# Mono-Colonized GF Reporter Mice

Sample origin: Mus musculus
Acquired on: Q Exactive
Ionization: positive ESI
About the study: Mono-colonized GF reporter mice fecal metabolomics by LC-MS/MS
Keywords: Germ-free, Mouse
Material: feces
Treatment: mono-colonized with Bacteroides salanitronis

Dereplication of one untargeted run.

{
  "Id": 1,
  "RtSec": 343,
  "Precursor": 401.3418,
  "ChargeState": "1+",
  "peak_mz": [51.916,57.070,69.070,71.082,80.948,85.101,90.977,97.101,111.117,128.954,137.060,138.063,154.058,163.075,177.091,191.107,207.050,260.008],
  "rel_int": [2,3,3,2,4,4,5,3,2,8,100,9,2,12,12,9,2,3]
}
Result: Ion formula C27H45O2+; adduct and structure open. Likely class: Prenol lipids.
Ranked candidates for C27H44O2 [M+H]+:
- CC(=CCCC1(C)CCc2cc(O)cc(C)c2O1)CCCC(C)CCCC(C)C, p=0.30
- none of these, p=0.70
Annotated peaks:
- 191.107 C12H15O2+
- 177.091 C11H13O2+
- 163.075 C10H11O2+
- 137.060 C8H9O2+

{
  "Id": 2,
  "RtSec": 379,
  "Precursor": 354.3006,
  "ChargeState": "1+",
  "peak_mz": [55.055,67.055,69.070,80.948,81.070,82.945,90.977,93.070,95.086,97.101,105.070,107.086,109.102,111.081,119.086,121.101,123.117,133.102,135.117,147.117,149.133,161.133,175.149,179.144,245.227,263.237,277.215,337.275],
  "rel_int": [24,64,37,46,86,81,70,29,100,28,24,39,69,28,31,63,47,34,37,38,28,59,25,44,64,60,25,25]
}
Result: C21H40NO3+; most likely C21H36O3 as [M+NH4]+. No structure assigned.
Ranked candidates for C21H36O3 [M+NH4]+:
- oxiran-2-ylmethyl (9Z,12Z)-octadeca-9,12-dienoate, CCCCCC=CCC=CCCCCCCCC(=O)OCC1CO1, p=0.20
- 2-oxopropyl (9Z,12Z)-octadeca-9,12-dienoate, CCCCCC=CCC=CCCCCCCCC(=O)OCC(C)=O, p=0.03
- none of these, p=0.77
Annotated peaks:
- 337.275 C21H37O3+
- 263.237 C18H31O+
- 245.227 C18H29+
- 179.144 C12H19O+
- 175.149 C13H19+
- 161.133 C12H17+
- 149.133 C11H17+
- 147.117 C11H15+
- 135.117 C10H15+
- 133.102 C10H13+
- 123.117 C9H15+
- 121.101 C9H13+
- 119.086 C9H11+
- 111.081 C7H11O+
- 109.102 C8H13+
- 107.086 C8H11+
- 105.070 C8H9+
- 97.101 C7H13+
- 95.086 C7H11+
- 93.070 C7H9+
- 81.070 C6H9+
- 69.070 C5H9+
- 67.055 C5H7+
- 55.055 C4H7+

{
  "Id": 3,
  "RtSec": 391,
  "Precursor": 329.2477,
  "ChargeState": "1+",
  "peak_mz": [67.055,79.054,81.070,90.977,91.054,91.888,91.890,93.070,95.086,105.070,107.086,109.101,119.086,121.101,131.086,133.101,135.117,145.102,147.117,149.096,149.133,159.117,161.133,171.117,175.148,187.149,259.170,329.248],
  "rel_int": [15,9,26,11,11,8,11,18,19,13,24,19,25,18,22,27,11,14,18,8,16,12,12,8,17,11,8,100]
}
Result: Ion formula C22H33O2+; adduct and structure open.
Annotated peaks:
- 329.248 C22H33O2+ precursor
- 259.170 C17H23O2+
- 187.149 C14H19+
- 175.148 C13H19+
- 171.117 C13H15+
- 161.133 C12H17+
- 159.117 C12H15+
- 149.133 C11H17+
- 149.096 C10H13O+
- 147.117 C11H15+
- 145.102 C11H13+
- 135.117 C10H15+
- 133.101 C10H13+
- 131.086 C10H11+
- 121.101 C9H13+
- 119.086 C9H11+
- 109.101 C8H13+
- 107.086 C8H11+
- 105.070 C8H9+
- 95.086 C7H11+
- 93.070 C7H9+
- 91.054 C7H7+
- 81.070 C6H9+
- 79.054 C6H7+
- 67.055 C5H7+

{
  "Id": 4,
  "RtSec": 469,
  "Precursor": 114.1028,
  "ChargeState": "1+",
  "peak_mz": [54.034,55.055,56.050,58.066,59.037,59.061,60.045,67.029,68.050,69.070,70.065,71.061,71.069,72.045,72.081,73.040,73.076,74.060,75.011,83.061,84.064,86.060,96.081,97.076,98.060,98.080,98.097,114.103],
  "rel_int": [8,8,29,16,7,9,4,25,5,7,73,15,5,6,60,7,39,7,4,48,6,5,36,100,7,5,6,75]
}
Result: Ion formula C5H12N3+; adduct and structure open.
Annotated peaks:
- 114.103 C5H12N3+ precursor
- 97.076 C5H9N2+
- 83.061 C4H7N2+
- 73.076 C3H9N2+
- 72.081 C4H10N+
- 71.061 C3H7N2+
- 70.065 C4H8N+
- 68.050 C4H6N+
- 59.061 C2H7N2+
- 58.066 C3H8N+
- 56.050 C3H6N+
- 55.055 C4H7+
- 54.034 C3H4N+
